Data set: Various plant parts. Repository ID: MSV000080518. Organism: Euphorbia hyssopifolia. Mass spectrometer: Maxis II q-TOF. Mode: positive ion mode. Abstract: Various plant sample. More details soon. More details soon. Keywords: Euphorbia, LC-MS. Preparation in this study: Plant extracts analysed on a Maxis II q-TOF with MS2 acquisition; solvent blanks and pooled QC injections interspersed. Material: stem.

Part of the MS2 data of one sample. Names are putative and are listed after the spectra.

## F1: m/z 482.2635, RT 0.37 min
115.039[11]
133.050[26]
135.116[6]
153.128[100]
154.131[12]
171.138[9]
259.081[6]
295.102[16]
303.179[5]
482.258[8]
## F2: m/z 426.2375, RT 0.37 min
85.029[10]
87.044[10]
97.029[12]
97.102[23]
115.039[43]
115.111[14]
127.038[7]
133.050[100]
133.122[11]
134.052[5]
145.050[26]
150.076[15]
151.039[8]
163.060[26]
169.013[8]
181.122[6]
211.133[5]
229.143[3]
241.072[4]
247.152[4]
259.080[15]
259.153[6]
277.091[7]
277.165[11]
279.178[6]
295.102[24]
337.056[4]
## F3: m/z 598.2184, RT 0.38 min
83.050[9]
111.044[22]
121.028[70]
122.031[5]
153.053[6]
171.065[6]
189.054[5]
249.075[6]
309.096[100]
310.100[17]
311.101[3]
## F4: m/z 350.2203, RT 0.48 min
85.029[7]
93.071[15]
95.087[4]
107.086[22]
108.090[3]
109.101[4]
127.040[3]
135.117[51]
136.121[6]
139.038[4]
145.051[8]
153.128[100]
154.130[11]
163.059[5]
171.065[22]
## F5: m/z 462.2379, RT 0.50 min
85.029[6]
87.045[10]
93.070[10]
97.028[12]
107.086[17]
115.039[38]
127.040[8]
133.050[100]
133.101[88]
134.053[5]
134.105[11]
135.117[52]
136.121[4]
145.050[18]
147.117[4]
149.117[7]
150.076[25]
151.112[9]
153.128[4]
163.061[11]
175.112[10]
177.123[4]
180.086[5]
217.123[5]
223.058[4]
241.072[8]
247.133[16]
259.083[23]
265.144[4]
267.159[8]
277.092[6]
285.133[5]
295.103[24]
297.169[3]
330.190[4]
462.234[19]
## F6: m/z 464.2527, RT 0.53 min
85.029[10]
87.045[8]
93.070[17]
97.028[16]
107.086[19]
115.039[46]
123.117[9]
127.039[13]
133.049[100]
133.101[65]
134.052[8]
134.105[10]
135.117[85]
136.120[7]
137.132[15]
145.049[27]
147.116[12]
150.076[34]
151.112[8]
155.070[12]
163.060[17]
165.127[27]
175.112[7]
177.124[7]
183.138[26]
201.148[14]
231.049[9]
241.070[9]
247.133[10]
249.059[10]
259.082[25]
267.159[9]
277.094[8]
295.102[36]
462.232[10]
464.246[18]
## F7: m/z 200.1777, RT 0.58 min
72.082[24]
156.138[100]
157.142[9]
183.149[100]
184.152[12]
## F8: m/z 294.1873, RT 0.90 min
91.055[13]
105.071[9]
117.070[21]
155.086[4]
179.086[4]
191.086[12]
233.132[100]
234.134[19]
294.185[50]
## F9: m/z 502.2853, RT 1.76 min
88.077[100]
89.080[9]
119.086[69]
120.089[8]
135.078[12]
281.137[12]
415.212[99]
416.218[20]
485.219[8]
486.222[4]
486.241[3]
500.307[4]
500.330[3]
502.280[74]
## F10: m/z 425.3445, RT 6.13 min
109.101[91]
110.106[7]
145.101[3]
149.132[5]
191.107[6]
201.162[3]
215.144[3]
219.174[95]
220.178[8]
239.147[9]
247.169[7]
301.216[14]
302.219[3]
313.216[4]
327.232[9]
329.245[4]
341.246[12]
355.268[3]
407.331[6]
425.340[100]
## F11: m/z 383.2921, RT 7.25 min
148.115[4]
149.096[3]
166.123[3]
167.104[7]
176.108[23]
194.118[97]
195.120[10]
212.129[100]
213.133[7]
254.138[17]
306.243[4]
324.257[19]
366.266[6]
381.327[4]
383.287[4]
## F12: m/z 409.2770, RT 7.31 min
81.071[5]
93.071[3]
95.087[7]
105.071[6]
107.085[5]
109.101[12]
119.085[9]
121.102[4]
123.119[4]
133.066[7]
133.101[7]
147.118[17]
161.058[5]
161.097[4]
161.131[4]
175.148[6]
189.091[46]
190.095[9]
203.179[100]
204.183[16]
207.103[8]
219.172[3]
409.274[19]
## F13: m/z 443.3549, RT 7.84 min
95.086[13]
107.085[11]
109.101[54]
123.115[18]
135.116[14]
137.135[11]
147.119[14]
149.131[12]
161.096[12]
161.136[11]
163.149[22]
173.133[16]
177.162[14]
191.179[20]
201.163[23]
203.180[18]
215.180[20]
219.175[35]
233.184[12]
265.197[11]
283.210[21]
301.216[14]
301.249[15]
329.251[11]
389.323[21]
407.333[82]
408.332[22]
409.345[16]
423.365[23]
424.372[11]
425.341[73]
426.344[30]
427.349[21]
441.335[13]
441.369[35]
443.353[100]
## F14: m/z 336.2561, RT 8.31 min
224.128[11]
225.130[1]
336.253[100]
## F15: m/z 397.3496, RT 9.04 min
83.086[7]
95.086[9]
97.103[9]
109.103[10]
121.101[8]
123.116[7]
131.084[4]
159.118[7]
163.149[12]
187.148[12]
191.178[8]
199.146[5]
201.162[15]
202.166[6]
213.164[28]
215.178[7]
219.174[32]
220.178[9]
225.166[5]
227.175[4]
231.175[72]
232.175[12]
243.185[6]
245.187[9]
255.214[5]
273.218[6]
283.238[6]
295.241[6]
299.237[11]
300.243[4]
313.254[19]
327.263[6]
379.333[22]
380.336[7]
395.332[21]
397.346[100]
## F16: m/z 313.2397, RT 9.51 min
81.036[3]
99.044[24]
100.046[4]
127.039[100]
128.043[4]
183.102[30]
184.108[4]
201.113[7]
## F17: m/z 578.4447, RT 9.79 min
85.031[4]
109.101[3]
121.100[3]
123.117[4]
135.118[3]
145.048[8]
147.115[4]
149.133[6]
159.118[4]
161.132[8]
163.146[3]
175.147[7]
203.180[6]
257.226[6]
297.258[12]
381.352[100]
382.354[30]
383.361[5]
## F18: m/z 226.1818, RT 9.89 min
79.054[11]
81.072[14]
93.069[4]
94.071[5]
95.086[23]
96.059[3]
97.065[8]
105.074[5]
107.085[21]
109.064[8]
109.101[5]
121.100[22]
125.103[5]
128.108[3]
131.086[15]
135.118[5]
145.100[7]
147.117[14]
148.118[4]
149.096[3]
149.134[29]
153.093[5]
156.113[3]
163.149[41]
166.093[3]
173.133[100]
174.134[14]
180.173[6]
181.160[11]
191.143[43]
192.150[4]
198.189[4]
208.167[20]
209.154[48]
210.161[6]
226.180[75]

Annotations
F1 (482.2635): C21H40NO11+; most likely C21H36O11 as [M+NH4]+. No structure assigned.
Fragment ions: 482.258 C21H40NO11+ precursor; 295.102 C11H19O9+; 259.081 C11H15O7+; 171.138 C10H19O2+; 153.128 C10H17O+; 135.116 C10H15+; 133.050 C5H9O4+; 115.039 C5H7O3+
Ranked candidates for C21H36O11 [M+NH4]+: 0.13 C=CC1(C)CCC(C(C)(C)OC2OC(COC3OCC(O)(CO)C3O)C(O)C(O)C2O)O1; 0.04 CC1(C)C2CCC(O)(COC3OC(COC4OCC(O)(CO)C4O)C(O)C(O)C3O)C1C2; 0.04 CC1(C)OC2(C)CCC1CC2OC1OC(COC2OCC(O)(CO)C2O)C(O)C(O)C1O; 0.04 Linalool oxide D 3-[apiosyl-(1->6)-glucoside], C=CC1(C)CCC(OC2OC(COC3OCC(O)(CO)C3O)C(O)C(O)C2O)C(C)(C)O1; 0.75 not listed
F2 (426.2375): C18H36NO10+; most likely C18H32O10 as [M+NH4]+. No structure assigned.
Fragment ions: 295.102 C11H19O9+; 277.165 C13H25O6+; 259.153 C13H23O5+; 211.133 C12H19O3+; 181.122 C11H17O2+; 169.013 C7H5O5+; 163.060 C6H11O5+; 151.039 C8H7O3+; 150.076 C5H12NO4+; 145.050 C6H9O4+; 133.122 C7H17O2+; 133.050 C5H9O4+; 115.111 C7H15O+; 115.039 C5H7O3+; 97.102 C7H13+; 97.029 C5H5O2+; 87.044 C4H7O2+; 85.029 C4H5O2+
Ranked candidates for C18H32O10 [M+NH4]+: 0.15 OCC1(O)COC(OCC2OC(OCC3CCCCC3)C(O)C(O)C2O)C1O; 0.03 CCC=CCCCOC1OC(COC2OCC(O)(CO)C2O)C(O)C(O)C1O (in silico); 0.82 not listed
F3 (598.2184): C27H36NO14+; most likely C27H32O14 as [M+NH4]+. No structure assigned.
Fragment ions: 309.096 C15H17O7+; 249.075 C13H13O5+; 189.054 C11H9O3+; 171.065 C8H11O4+; 121.028 C7H5O2+; 111.044 C6H7O2+; 83.050 C5H7O+
Ranked candidates for C27H32O14 [M+NH4]+: 0.18 CC(=O)OC1C(OCC2OC(Oc3ccc(O)cc3)C(O)C(O)C2O)OC(C)C(OC(=O)c2ccc(O)cc2)C1O; 0.82 not listed
F4 (350.2203): C16H32NO7+; most likely C16H28O7 as [M+NH4]+. No structure assigned.
Fragment ions: 171.065 C8H11O4+; 163.059 C6H11O5+; 153.128 C10H17O+; 139.038 C7H7O3+; 135.117 C10H15+; 109.101 C8H13+; 107.086 C8H11+; 85.029 C4H5O2+
F5 (462.2379): Composition C21H36NO10+; not identified further.
Fragment ions: 462.234 C21H36NO10+ precursor; 295.103 C11H19O9+; 285.133 C14H21O6+; 277.092 C11H17O8+; 267.159 C15H23O4+; 259.083 C11H15O7+; 247.133 C15H19O3+; 241.072 C11H13O6+; 217.123 C14H17O2+; 180.086 C6H14NO5+; 175.112 C12H15O+; 163.061 C6H11O5+; 151.112 C10H15O+; 150.076 C5H12NO4+; 145.050 C6H9O4+; 135.117 C10H15+; 133.101 C10H13+; 133.050 C5H9O4+; 127.040 C6H7O3+; 115.039 C5H7O3+; 107.086 C8H11+; 97.028 C5H5O2+; 93.070 C7H9+; 87.045 C4H7O2+; 85.029 C4H5O2+
F6 (464.2527): Composition C21H38NO10+; not identified further.
Fragment ions: 464.246 C21H38NO10+ precursor; 295.102 C11H19O9+; 267.159 C15H23O4+; 259.082 C11H15O7+; 247.133 C15H19O3+; 241.070 C11H13O6+; 231.049 C9H11O7+; 201.148 C11H21O3+; 183.138 C11H19O2+; 175.112 C12H15O+; 165.127 C11H17O+; 163.060 C6H11O5+; 155.070 C8H11O3+; 151.112 C10H15O+; 150.076 C5H12NO4+; 145.049 C6H9O4+; 137.132 C10H17+; 135.117 C10H15+; 133.101 C10H13+; 133.049 C5H9O4+; 127.039 C6H7O3+; 123.117 C9H15+; 115.039 C5H7O3+; 107.086 C8H11+; 97.028 C5H5O2+; 93.070 C7H9+; 87.045 C4H7O2+; 85.029 C4H5O2+
F7 (200.1777): Composition C10H22N3O+; not identified further.
Fragment ions: 183.149 C10H19N2O+ loss of NH3; 156.138 C9H18NO+ loss of CH4N2
Ranked candidates for C10H18N2O [M+NH4]+: 0.16 N-(1-cyano-2-methylpropyl)-2,2-dimethylpropanamide, CC(C)C(C#N)NC(=O)C(C)(C)C; 0.10 N-(2-cyanobutan-2-yl)-2,2-dimethylpropanamide, CCC(C)(C#N)NC(=O)C(C)(C)C; 0.06 N-(1-cyanobutyl)-2,2-dimethylpropanamide, CCCC(C#N)NC(=O)C(C)(C)C; 0.05 N-(1-cyano-2-methylpropyl)-3-methylbutanamide, CC(C)CC(=O)NC(C#N)C(C)C; 0.63 not listed
F8 (294.1873): Composition C20H24NO+; not identified further.
Fragment ions: 294.185 C20H24NO+ precursor; 233.132 C18H17+ loss of C2H7NO; 191.086 C15H11+; 117.070 C9H9+; 105.071 C8H9+; 91.055 C7H7+
F9 (502.2853): No confident match or formula.
F10 (425.3445): Composition C29H45O2+; not identified further.
Fragment ions: 425.340 C29H45O2+ precursor; 407.331 C29H43O+ loss of H2O; 327.232 C22H31O2+ loss of C7H14; 301.216 C20H29O2+; 247.169 C16H23O2+; 219.174 C15H23O+; 191.107 C12H15O2+; 109.101 C8H13+
F11 (383.2921): C21H39N2O4+; most likely C21H35NO4 as [M+NH4]+. No structure assigned.
Fragment ions: 383.287 C21H39N2O4+ precursor; 366.266 C21H36NO4+ loss of NH3; 306.243 C19H32NO2+ loss of C2H7NO2; 254.138 C13H20NO4+; 212.129 C11H18NO3+; 194.118 C11H16NO2+; 176.108 C11H14NO+
F12 (409.2770): Composition C27H37O3+; not identified further.
Fragment ions: 409.274 C27H37O3+ precursor; 203.179 C15H23+; 189.091 C12H13O2+; 175.148 C13H19+; 133.101 C10H13+; 133.066 C9H9O+; 119.085 C9H11+; 109.101 C8H13+; 105.071 C8H9+
F13 (443.3549): Composition C29H47O3+; not identified further.
Fragment ions: 443.353 C29H47O3+ precursor; 425.341 C29H45O2+ loss of H2O; 407.333 C29H43O+ loss of 2 H2O; 389.323 C29H41+ loss of 3 H2O; 301.216 C20H29O2+; 219.175 C15H23O+; 215.180 C16H23+; 203.180 C15H23+; 201.163 C15H21+; 191.179 C14H23+; 173.133 C13H17+; 163.149 C12H19+; 161.096 C11H13O+; 109.101 C8H13+; 107.085 C8H11+; 95.086 C7H11+
F14 (336.2561): Composition C20H34NO3+; not identified further.
Fragment ions: 336.253 C20H34NO3+ precursor; 224.128 C12H18NO3+
F15 (397.3496): Composition C28H45O+; not identified further.
Fragment ions: 397.346 C28H45O+ precursor; 313.254 C22H33O+ loss of C6H12; 299.237 C21H31O+ loss of C7H14; 231.175 C16H23O+; 219.174 C15H23O+; 213.164 C16H21+; 187.148 C14H19+; 163.149 C12H19+; 159.118 C12H15+; 123.116 C9H15+; 95.086 C7H11+; 83.086 C6H11+
Ranked candidates for C28H44O [M+H]+: 0.12 C=C(CCC(C)C1CCC2C3=C(CCC21C)C1(C)CCC(O)CC1=CC3)C(C)C; 0.88 not listed
F16 (313.2397): C18H33O4+; most likely C18H32O4 as [M+H]+. No structure assigned. Likely class: Fatty Acyls.
Fragment ions: 201.113 C10H17O4+; 183.102 C10H15O3+; 127.039 C6H7O3+; 99.044 C5H7O2+
F17 (578.4447): C34H60NO6+; most likely C34H56O6 as [M+NH4]+. No structure assigned.
Fragment ions: 381.352 C28H45+; 297.258 C22H33+; 257.226 C19H29+; 203.180 C15H23+; 175.147 C13H19+; 161.132 C12H17+
F18 (226.1818): Composition C13H24NO2+; not identified further.
Fragment ions: 226.180 C13H24NO2+ precursor; 209.154 C13H21O2+ loss of NH3; 191.143 C13H19O+ loss of H2O + NH3; 181.160 C12H21O+ loss of CH3NO; 173.133 C13H17+ loss of 2 H2O + NH3; 163.149 C12H19+ loss of CH5NO2; 131.086 C10H11+ loss of C3H13NO2; 109.101 C8H13+; 107.085 C8H11+; 97.065 C6H9O+; 95.086 C7H11+; 93.069 C7H9+; 79.054 C6H7+
